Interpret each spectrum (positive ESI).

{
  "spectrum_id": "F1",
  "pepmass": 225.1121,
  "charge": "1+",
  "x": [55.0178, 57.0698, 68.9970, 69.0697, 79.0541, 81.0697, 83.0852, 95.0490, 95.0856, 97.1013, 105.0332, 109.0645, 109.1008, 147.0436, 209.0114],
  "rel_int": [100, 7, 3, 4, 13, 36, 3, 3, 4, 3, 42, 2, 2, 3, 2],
  "ion": ["C3H3O+", "C4H9+", "", "C5H9+", "C6H7+", "C6H9+", "", "", "", "", "C7H5O+", "", "", "", ""]
}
Ion formula C12H17O4+; adduct and structure open. tR 45.2 min.

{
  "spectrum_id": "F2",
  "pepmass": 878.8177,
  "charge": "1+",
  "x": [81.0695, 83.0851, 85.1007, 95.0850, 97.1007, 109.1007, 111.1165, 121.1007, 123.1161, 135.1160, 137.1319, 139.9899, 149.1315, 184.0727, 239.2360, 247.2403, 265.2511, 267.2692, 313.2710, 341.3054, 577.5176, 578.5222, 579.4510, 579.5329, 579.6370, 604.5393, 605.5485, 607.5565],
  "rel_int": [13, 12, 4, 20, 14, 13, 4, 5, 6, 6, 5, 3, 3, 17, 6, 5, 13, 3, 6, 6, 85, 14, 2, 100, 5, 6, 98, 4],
  "ion": ["C6H9+", "C6H11+", "C6H13+", "C7H11+", "C7H13+", "C8H13+", "", "C9H13+", "C9H15+", "C10H15+", "C10H17+", "", "", "", "C16H31O+", "", "C18H33O+", "", "", "", "C37H69O4+", "", "", "C37H71O4+", "", "", "C39H73O4+", ""]
}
triacylglycerol; TG 52:1; C55H104O6; [M+NH4]+. tR 45.2 min.

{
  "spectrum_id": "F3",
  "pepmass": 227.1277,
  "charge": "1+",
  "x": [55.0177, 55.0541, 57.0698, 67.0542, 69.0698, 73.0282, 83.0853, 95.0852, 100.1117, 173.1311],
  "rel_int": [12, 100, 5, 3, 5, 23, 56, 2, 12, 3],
  "ion": ["C3H3O+", "C4H7+", "C4H9+", "", "C5H9+", "C3H5O2+", "C6H11+", "", "", ""]
}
Ion formula C12H19O4+; adduct and structure open. tR 45.2 min.

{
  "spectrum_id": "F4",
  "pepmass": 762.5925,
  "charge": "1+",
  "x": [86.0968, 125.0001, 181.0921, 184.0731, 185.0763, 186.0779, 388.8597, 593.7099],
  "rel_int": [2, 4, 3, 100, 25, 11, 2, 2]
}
Not annotated. tR 45.2 min.

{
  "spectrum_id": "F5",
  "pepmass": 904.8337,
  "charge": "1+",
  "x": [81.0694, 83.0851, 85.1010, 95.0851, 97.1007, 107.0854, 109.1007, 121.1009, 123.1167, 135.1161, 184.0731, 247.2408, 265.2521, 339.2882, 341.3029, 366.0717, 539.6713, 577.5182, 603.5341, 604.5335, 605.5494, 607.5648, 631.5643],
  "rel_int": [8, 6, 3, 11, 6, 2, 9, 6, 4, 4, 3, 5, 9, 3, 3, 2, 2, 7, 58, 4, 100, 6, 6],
  "ion": ["C6H9+", "C6H11+", "", "C7H11+", "C7H13+", "", "C8H13+", "C9H13+", "", "", "", "C18H31+", "C18H33O+", "", "", "", "", "C37H69O4+", "C39H71O4+", "", "C39H73O4+", "C39H75O4+", "C41H75O4+"]
}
triacylglycerol; TG 54:2; C57H106O6; [M+NH4]+. tR 45.2 min.

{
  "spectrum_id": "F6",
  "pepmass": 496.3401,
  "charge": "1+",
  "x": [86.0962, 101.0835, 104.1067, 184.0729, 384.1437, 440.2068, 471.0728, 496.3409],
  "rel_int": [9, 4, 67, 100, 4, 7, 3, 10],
  "ion": ["C5H12N+", "", "C5H14NO+", "C5H15NO4P+", "", "", "", "C24H51NO7P+ precursor"]
}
Fragments are those of a lysophosphatidylcholine. Mass fits LPC 16:0, C24H50NO7P, as [M+H]+. tR 45.2 min.

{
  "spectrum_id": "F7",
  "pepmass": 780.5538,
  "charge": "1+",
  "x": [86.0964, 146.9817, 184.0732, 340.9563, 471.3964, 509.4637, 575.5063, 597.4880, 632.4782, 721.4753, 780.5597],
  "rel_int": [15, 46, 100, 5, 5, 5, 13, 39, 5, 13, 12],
  "ion": ["C5H12N+", "C2H5NaO4P+", "", "", "C28H56O3P+", "", "C40H65NO+•", "C39H65O4+", "C36H68NNaO4P+", "C39H71NaO8P+", ""]
}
Ion formula C42H80NNaO8P+; adduct and structure open. Class: Glycerophospholipids. tR 45.2 min.

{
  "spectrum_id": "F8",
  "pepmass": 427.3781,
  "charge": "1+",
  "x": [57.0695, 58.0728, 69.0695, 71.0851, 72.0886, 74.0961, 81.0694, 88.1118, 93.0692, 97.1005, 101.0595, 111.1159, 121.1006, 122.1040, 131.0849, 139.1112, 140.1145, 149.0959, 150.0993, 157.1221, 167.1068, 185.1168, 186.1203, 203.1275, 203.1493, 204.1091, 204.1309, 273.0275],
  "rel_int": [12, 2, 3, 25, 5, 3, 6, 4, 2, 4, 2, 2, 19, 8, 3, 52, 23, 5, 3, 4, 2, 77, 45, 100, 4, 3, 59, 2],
  "ion": ["C4H9+", "", "", "C5H11+", "", "", "C6H9+", "", "", "", "", "", "C9H13+", "", "", "C9H15O+", "", "C10H13O+", "", "C9H17O2+", "", "C10H17O3+", "", "C10H19O4+", "", "", "", ""]
}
Likely formula C26H50O4 ([M+H]+, ion C26H51O4+). Class: Fatty Acyls. tR 45.2 min.
Chance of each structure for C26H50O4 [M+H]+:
  10% bis (2ethylhexyl) sebacate, CCCCC(CC)COC(=O)CCCCCCCCC(=O)OCC(CC)CCCC
  10% Dioctyl sebacate, CCCCCCCCOC(=O)CCCCCCCCC(=O)OCCCCCCCC
  3% bis(6-methylheptyl) decanedioate, CC(C)CCCCCOC(=O)CCCCCCCCC(=O)OCCCCCC(C)C
  77% something else

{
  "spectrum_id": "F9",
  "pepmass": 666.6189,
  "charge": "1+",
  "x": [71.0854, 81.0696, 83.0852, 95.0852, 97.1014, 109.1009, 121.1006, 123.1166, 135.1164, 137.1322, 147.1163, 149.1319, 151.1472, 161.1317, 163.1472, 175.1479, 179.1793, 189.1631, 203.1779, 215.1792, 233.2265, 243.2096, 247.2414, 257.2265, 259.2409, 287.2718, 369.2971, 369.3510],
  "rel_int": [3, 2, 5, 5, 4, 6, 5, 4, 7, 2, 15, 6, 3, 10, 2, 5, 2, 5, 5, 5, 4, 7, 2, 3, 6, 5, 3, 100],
  "ion": ["", "", "C6H11+", "C7H11+", "", "C8H13+", "C9H13+", "", "C10H15+", "", "C11H15+", "C11H17+", "", "C12H17+", "", "C13H19+", "", "C14H21+", "C15H23+", "C16H23+", "", "C18H27+", "", "", "C19H31+", "C21H35+", "", "C27H45+"]
}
Fragments are those of a cholesteryl ester. Mass fits CE 18:2, C45H76O2, as [M+NH4]+. tR 45.2 min.

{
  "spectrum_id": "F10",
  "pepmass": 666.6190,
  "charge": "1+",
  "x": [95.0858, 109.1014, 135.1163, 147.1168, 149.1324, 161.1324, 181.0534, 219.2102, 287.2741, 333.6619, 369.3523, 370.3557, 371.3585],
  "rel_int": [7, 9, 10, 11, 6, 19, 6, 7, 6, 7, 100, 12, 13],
  "ion": ["C7H11+", "C8H13+", "C10H15+", "C11H15+", "C11H17+", "C12H17+", "", "C16H27+", "", "", "", "", ""]
}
[M+NH4]+ of CE 18:2, C45H76O2 (rule-based lipid annotation). tR 45.3 min.

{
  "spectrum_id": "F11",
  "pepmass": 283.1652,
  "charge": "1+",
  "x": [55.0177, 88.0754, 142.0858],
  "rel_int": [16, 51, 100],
  "ion": ["C3H3O+", "C4H10NO+", "C7H12NO2+"]
}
Tentative composition C14H23N2O4+. tR 45.3 min.

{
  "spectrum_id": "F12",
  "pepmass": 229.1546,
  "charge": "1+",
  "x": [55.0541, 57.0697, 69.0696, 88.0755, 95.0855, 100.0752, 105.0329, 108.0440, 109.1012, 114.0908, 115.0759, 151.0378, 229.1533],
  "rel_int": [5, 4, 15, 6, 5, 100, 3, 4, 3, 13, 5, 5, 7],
  "ion": ["C4H7+", "C4H9+", "C5H9+", "C4H10NO+", "C7H11+", "C5H10NO+", "", "C6H6NO+", "", "C6H12NO+", "C6H11O2+", "", "C11H21N2O3+ precursor"]
}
Tentative composition C11H21N2O3+. tR 45.3 min.

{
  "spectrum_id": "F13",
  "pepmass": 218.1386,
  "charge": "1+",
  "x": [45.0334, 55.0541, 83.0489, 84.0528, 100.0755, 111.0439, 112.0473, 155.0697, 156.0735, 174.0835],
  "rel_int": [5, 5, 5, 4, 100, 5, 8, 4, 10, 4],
  "ion": ["C2H5O+", "C4H7+", "C5H7O+", "", "C5H10NO+", "C6H7O2+", "", "", "", ""]
}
Ion formula C10H20NO4+; adduct and structure open. tR 45.3 min.

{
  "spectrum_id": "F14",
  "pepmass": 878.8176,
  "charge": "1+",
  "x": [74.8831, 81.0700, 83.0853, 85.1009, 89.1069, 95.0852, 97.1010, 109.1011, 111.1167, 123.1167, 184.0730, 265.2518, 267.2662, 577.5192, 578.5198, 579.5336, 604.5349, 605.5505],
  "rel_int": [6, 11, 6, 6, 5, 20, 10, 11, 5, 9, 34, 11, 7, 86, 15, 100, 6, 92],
  "ion": ["", "C6H9+", "C6H11+", "C6H13+", "", "C7H11+", "C7H13+", "C8H13+", "C8H15+", "C9H15+", "", "C18H33O+", "", "C37H69O4+", "", "C37H71O4+", "", "C39H73O4+"]
}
triacylglycerol; TG 52:1; C55H104O6; [M+NH4]+. tR 45.4 min.

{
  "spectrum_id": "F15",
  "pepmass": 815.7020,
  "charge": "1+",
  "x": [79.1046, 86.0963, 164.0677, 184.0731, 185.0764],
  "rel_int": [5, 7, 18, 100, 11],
  "ion": ["", "C5H12N+", "", "C5H15NO4P+", ""]
}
Fragments are those of a sphingomyelin. Mass fits SM 42:1;O2, C47H95N2O6P, as [M+H]+. Only the total of carbons and double bonds is known. tR 45.4 min.

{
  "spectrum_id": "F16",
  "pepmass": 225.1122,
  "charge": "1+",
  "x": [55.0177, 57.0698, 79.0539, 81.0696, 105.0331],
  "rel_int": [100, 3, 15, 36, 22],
  "ion": ["C3H3O+", "", "C6H7+", "C6H9+", "C7H5O+"]
}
Ion formula C12H17O4+; adduct and structure open. tR 45.4 min.

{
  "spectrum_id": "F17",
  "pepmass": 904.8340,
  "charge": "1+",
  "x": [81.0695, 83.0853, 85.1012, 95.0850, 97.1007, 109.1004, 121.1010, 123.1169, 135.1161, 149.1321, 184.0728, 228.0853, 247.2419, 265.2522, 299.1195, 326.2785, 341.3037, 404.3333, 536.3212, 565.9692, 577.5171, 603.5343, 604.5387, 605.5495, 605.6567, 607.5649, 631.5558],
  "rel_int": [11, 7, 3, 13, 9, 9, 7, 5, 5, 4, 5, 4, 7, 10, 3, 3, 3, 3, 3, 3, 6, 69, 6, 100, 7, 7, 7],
  "ion": ["C6H9+", "C6H11+", "", "C7H11+", "C7H13+", "C8H13+", "C9H13+", "C9H15+", "C10H15+", "", "", "", "C18H31+", "C18H33O+", "", "", "", "", "", "", "C37H69O4+", "C39H71O4+", "", "C39H73O4+", "C42H85O+", "C39H75O4+", ""]
}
[M+NH4]+ of TG 54:2, C57H106O6 (rule-based lipid annotation). tR 45.4 min.

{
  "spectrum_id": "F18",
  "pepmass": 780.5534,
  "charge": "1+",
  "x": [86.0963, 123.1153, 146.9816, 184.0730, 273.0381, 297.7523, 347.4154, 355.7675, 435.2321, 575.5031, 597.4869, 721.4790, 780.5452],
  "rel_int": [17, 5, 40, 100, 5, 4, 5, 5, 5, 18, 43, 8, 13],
  "ion": ["C5H12N+", "", "C2H5NaO4P+", "", "", "", "", "", "", "C37H67O4+", "C39H65O4+", "", "C42H80NNaO8P+ precursor"]
}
Ion formula C42H80NNaO8P+; adduct and structure open. Class: Glycerophospholipids. tR 45.4 min.

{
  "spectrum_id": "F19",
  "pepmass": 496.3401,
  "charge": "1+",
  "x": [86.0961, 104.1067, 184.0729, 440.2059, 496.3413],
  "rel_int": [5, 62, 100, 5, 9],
  "ion": ["C5H12N+", "C5H14NO+", "C5H15NO4P+", "", "C24H51NO7P+ precursor"]
}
Ion formula C24H51NO7P+; adduct and structure open. Class: Glycerophospholipids. tR 45.4 min.

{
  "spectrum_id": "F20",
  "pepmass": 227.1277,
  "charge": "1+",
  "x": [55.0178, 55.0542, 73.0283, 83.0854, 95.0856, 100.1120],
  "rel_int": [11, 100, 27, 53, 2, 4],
  "ion": ["C3H3O+", "C4H7+", "C3H5O2+", "C6H11+", "", ""]
}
Ion formula C12H19O4+; adduct and structure open. tR 45.4 min.

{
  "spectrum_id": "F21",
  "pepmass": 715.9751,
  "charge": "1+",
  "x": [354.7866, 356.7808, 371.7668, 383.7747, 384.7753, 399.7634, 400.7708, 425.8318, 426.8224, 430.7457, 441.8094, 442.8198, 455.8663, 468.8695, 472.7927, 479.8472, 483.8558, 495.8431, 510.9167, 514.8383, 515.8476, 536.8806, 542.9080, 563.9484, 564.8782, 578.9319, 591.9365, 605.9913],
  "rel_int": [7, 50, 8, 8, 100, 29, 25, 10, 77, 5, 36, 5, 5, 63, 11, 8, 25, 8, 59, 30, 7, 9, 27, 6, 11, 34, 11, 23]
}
Unassigned. tR 45.4 min.

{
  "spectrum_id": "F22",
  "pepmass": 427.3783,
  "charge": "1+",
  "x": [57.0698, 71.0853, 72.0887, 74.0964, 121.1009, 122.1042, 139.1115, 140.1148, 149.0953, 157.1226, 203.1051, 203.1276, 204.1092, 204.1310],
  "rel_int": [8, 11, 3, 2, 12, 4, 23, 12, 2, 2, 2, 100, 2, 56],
  "ion": ["C4H9+", "C5H11+", "", "", "C9H13+", "", "C9H15O+", "", "", "", "", "C10H19O4+", "", ""]
}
Likely formula C26H50O4 ([M+H]+, ion C26H51O4+). tR 45.5 min.
Chance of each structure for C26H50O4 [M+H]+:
  30% bis (2ethylhexyl) sebacate, CCCCC(CC)COC(=O)CCCCCCCCC(=O)OCC(CC)CCCC
  18% Dioctyl sebacate, CCCCCCCCOC(=O)CCCCCCCCC(=O)OCCCCCCCC
  5% bis(6-methylheptyl) decanedioate, CC(C)CCCCCOC(=O)CCCCCCCCC(=O)OCCCCCC(C)C
  4% bis(2-ethylhexyl) 2-ethyloctanedioate, CCCCC(CC)COC(=O)CCCCCC(CC)C(=O)OCC(CC)CCCC
  43% something else

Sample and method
Species: Homo sapiens
Instrument: Orbitrap Eclipse
Material: plasma (NIST SRM 1950 reference material)
Project: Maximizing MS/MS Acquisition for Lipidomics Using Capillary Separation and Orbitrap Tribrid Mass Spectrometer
